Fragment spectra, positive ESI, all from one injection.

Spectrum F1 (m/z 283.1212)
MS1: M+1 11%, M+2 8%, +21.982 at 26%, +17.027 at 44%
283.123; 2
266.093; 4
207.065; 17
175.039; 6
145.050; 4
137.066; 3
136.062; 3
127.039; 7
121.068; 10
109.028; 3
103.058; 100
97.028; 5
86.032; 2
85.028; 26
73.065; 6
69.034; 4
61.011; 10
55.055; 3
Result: Likely formula C11H22O6S ([M+H]+, ion C11H23O6S+). (p = 0.99). RT 2.3 min. Collision energy 30.
Structure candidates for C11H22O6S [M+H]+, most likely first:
CSCCCCOC1OC(CO)C(O)C(O)C1O (in silico) (0.12)
something else (0.88)
Fragment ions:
61.011 = C2H5S+
73.065 = C4H9O+
85.028 = C4H5O2+
97.028 = C5H5O2+
103.058 = C5H11S+
121.068 = C5H13OS+
127.039 = C6H7O3+
283.123 = precursor

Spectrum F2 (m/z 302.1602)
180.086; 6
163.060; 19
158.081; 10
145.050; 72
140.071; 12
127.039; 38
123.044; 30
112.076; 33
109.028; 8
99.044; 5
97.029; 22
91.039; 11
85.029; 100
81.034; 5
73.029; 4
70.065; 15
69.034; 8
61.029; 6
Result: The ion is C14H24NO6+. Class: Organooxygen compounds. (p = 1.00). RT 2.1 min. Collision energy 30.
Fragment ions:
61.029 = C2H5O2+
69.034 = C4H5O+
81.034 = C5H5O+
85.029 = C4H5O2+
91.039 = C3H7O3+
97.029 = C5H5O2+
99.044 = C5H7O2+
109.028 = C6H5O2+
123.044 = C7H7O2+
127.039 = C6H7O3+
145.050 = C6H9O4+
158.081 = C7H12NO3+
163.060 = C6H11O5+
180.086 = C6H14NO5+

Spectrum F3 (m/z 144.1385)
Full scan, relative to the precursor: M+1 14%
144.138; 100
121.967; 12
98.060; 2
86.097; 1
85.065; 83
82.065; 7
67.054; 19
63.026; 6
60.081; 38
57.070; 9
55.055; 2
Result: The ion is C8H18NO+. (p = 1.00). RT 2.4 min. Collision energy 30.
Structure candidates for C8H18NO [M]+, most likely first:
trimethyl(5-oxopentyl)azanium, C[N+](C)(C)CCCCC=O (0.10)
N,N,N-trimethyl-N-(4-oxopentyl)ammonium, CC(=O)CCC[N+](C)(C)C (0.06)
CC(CC=O)C[N+](C)(C)C (in silico) (0.03)
something else (0.81)
Fragment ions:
57.070 = C4H9+
60.081 = C3H10N+
67.054 = C5H7+
82.065 = C5H8N+
85.065 = C5H9O+
144.138 = precursor

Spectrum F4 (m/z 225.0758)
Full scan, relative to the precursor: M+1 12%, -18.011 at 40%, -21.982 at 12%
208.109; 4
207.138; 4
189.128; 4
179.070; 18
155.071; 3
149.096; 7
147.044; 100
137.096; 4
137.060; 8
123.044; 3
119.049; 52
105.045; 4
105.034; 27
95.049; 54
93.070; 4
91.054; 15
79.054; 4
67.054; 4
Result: Likely formula C11H12O5 ([M+H]+, ion C11H13O5+). (p = 0.80). RT 2.0 min. Collision energy 30.
Fragment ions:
67.054 = C5H7+
79.054 = C6H7+
91.054 = C7H7+
93.070 = C7H9+
95.049 = C6H7O+
105.034 = C7H5O+
119.049 = C8H7O+
137.060 = C8H9O2+
147.044 = C9H7O2+
179.070 = C10H11O3+

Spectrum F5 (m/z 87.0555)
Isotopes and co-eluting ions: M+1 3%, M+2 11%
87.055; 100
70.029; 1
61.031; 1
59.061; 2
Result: The ion is C3H7N2O+. (p = 1.00). RT 1.9 min. Collision energy 30.
Structure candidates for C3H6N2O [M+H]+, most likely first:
2-Imidazolidinone, O=C1NCCN1 (0.12)
2-aminoprop-2-enamide, C=C(N)C(N)=O (0.10)
N-(1-aminoethylidene)formamide, CC(N)=NC=O (0.08)
3-(methylamino)aziridin-2-one, CNC1NC1=O (0.05)
3-oxopropanimidamide, N=C(N)CC=O (0.04)
something else (0.61)
Fragment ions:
59.061 = C2H7N2+
70.029 = C3H4NO+
87.055 = precursor

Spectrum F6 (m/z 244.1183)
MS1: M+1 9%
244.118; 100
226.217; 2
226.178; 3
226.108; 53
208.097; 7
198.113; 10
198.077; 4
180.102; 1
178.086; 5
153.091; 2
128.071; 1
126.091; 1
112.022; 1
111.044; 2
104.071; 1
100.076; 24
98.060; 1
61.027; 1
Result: The ion is C11H18NO5+. (p = 1.00). RT 1.7 min. Collision energy 30.
Fragment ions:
100.076 = C5H10NO+
153.091 = C9H13O2+
178.086 = C10H12NO2+
198.077 = C9H12NO4+
198.113 = C10H16NO3+
208.097 = C11H14NO3+
226.108 = C11H16NO4+
244.118 = precursor

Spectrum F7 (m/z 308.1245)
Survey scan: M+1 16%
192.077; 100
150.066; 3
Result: Likely formula C14H17N3O5 ([M+H]+, ion C14H18N3O5+). (p = 1.00). RT 1.7 min. Collision energy 30.
Structure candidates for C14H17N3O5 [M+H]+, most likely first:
CC(=O)Cc1cnc2ccn(C3CC(O)C(CO)O3)c(=O)n12 (0.46)
CC(=O)Cc1cn2c(=O)n(C3CC(O)C(CO)O3)ccc2n1 (in silico) (0.05)
something else (0.49)
Fragment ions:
192.077 = C9H10N3O2+

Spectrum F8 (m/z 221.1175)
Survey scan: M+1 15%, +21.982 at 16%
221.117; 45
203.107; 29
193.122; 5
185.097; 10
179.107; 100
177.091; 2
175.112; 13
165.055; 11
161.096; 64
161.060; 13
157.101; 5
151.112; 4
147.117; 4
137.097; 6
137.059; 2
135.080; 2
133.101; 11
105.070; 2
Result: The ion is C13H17O3+. (p = 1.00). RT 2.4 min. Collision energy 30.
Fragment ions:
133.101 = C10H13+
137.097 = C9H13O+
151.112 = C10H15O+
157.101 = C12H13+
161.060 = C10H9O2+
161.096 = C11H13O+
165.055 = C9H9O3+
175.112 = C12H15O+
179.107 = C11H15O2+
185.097 = C13H13O+
193.122 = C12H17O2+
203.107 = C13H15O2+
221.117 = precursor

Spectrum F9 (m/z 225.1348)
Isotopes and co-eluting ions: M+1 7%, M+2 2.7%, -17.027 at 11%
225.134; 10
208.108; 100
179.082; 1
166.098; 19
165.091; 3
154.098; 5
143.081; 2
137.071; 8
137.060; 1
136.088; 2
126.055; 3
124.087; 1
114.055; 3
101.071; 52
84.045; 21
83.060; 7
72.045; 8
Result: Likely formula C10H16N4O2 ([M+H]+, ion C10H17N4O2+). (p = 0.88). RT 1.7 min. Collision energy 30.
Fragment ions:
72.045 = C3H6NO+
83.060 = C4H7N2+
84.045 = C4H6NO+
101.071 = C4H9N2O+
137.071 = C7H9N2O+
154.098 = C7H12N3O+
166.098 = C8H12N3O+
208.108 = C10H14N3O2+
225.134 = precursor

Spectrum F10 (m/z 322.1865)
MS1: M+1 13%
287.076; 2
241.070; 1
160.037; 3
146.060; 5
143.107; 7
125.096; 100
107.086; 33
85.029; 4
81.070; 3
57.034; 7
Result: The ion is C14H28NO7+. (p = 1.00). RT 2.4 min. Collision energy 30.
Fragment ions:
57.034 = C3H5O+
85.029 = C4H5O2+
107.086 = C8H11+
125.096 = C8H13O+
143.107 = C8H15O2+

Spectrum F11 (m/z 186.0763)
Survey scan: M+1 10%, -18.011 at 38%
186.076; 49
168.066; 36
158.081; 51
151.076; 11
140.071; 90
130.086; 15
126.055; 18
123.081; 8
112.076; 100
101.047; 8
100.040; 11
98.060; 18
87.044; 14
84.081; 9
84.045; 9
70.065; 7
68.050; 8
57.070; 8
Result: The ion is C8H12NO4+. (p = 0.99). RT 2.3 min. Collision energy 30.
Fragment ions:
57.070 = C4H9+
68.050 = C4H6N+
70.065 = C4H8N+
84.045 = C4H6NO+
84.081 = C5H10N+
87.044 = C4H7O2+
98.060 = C5H8NO+
100.040 = C4H6NO2+
112.076 = C6H10NO+
126.055 = C6H8NO2+
130.086 = C6H12NO2+
140.071 = C7H10NO2+
158.081 = C7H12NO3+
168.066 = C8H10NO3+
186.076 = precursor

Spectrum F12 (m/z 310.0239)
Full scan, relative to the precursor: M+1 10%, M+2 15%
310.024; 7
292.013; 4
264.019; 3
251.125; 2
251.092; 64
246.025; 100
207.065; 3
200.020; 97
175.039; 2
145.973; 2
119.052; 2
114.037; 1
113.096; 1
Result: Likely formula C10H15NO4S3 ([M+H]+, ion C10H16NO4S3+). (p = 0.91). RT 2.4 min. Collision energy 30.
Fragment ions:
200.020 = C8H10NOS2+
246.025 = C9H12NO3S2+
292.013 = C10H14NO3S3+
310.024 = precursor

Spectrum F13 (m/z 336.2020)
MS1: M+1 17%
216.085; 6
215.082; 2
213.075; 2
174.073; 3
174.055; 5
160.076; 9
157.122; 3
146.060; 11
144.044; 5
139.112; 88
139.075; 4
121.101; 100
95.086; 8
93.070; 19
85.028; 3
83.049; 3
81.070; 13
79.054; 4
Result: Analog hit: 2-(hydroxymethyl)-6-(6-hydroxy-6-methyl-3-propan-2-ylcyclohex-3-en-1-yl)oxyoxane-3,4,5-triol | CC(C)C1=CCC(C)(O)C(OC2OC(CO)C(O)C(O)C2O)C1 | [M+NH4]+ | delta -14.0157 | -CH2. That gives C15H26O7 ([M+NH4]+). The formula is firmer than the structure. RT 2.2 min. Collision energy 30.
Fragment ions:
79.054 = C6H7+
81.070 = C6H9+
85.028 = C4H5O2+
93.070 = C7H9+
95.086 = C7H11+
121.101 = C9H13+
139.112 = C9H15O+
157.122 = C9H17O2+

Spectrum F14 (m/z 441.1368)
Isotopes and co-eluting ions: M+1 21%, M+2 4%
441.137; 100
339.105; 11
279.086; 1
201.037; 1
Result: Likely formula C18H26O11 ([M+Na]+, ion C18H26NaO11+). (p = 0.96). RT 1.9 min. Collision energy 30.
Fragment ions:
201.037 = C6H10NaO6+
339.105 = C14H20NaO8+
441.137 = precursor

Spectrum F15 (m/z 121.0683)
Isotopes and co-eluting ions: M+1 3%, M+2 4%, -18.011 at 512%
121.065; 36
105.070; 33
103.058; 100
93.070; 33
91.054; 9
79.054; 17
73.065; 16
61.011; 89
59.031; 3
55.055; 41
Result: Likely formula C5H12OS ([M+H]+, ion C5H13OS+). (p = 1.00). RT 2.3 min. Collision energy 30.
Structure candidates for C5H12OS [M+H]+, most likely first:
4-methylsulanylbutan-2-ol, CSCCC(C)O (0.45)
something else (0.55)
Fragment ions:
55.055 = C4H7+
61.011 = C2H5S+
73.065 = C4H9O+
103.058 = C5H11S+

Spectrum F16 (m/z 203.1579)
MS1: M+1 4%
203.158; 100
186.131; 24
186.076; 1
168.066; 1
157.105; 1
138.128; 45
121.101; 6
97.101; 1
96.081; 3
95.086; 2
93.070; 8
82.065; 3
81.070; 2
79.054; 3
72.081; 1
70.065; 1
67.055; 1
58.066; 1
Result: The ion is C10H23N2S+. (p = 0.99). RT 2.5 min. Collision energy 30.
Fragment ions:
79.054 = C6H7+
82.065 = C5H8N+
93.070 = C7H9+
96.081 = C6H10N+
138.128 = C9H16N+
186.131 = C10H20NS+
203.158 = precursor

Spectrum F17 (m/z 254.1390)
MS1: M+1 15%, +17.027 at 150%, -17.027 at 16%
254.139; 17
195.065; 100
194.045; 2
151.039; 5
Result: Likely formula C13H20NO4 ([M]+, ion C13H20NO4+). (p = 0.97). RT 2.4 min. Collision energy 30.
Structure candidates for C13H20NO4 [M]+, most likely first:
2-(4-hydroxy-3-methoxybenzoyl)oxyethyl-trimethylazanium, COc1cc(C(=O)OCC[N+](C)(C)C)ccc1O (in silico) (0.15)
something else (0.85)
Fragment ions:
151.039 = C8H7O3+
195.065 = C10H11O4+
254.139 = precursor

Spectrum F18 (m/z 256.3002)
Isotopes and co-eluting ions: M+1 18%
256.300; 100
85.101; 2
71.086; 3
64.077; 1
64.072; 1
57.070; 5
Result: The ion is C17H38N+. (p = 1.00). RT 1.7 min. Collision energy 30.
Fragment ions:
57.070 = C4H9+
71.086 = C5H11+
85.101 = C6H13+
256.300 = precursor

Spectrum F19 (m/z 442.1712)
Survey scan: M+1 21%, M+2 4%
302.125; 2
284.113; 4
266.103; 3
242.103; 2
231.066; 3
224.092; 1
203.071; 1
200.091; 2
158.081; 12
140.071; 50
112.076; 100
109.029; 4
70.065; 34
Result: The ion is C20H28NO10+. (p = 0.96). RT 2.5 min. Collision energy 30.
Fragment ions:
70.065 = C4H8N+
109.029 = C6H5O2+
112.076 = C6H10NO+
140.071 = C7H10NO2+
158.081 = C7H12NO3+
284.113 = C13H18NO6+

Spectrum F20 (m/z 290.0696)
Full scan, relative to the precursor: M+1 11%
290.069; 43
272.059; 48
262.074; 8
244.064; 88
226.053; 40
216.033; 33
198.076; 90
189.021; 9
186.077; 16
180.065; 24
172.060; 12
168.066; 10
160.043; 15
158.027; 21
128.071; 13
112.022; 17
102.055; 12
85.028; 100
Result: Likely formula C11H15NO6S ([M+H]+, ion C11H16NO6S+). (p = 0.88). RT 2.4 min. Collision energy 30.
Fragment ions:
85.028 = C4H5O2+
102.055 = C4H8NO2+
112.022 = C5H6NS+
128.071 = C6H10NO2+
158.027 = C6H8NO2S+
160.043 = C6H10NO2S+
168.066 = C8H10NO3+
172.060 = C7H10NO4+
180.065 = C9H10NO3+
186.077 = C8H12NO4+
189.021 = C7H9O4S+
198.076 = C9H12NO4+
216.033 = C8H10NO4S+
226.053 = C10H12NO3S+
244.064 = C10H14NO4S+
262.074 = C10H16NO5S+
272.059 = C11H14NO5S+
290.069 = precursor

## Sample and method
Source: Arabidopsis thaliana
Instrument: Thermo Q Exactive HF hybrid Orbitrap
Sample: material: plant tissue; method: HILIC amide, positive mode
Data set: Arabidopsis Nit1 knockout metabolomics
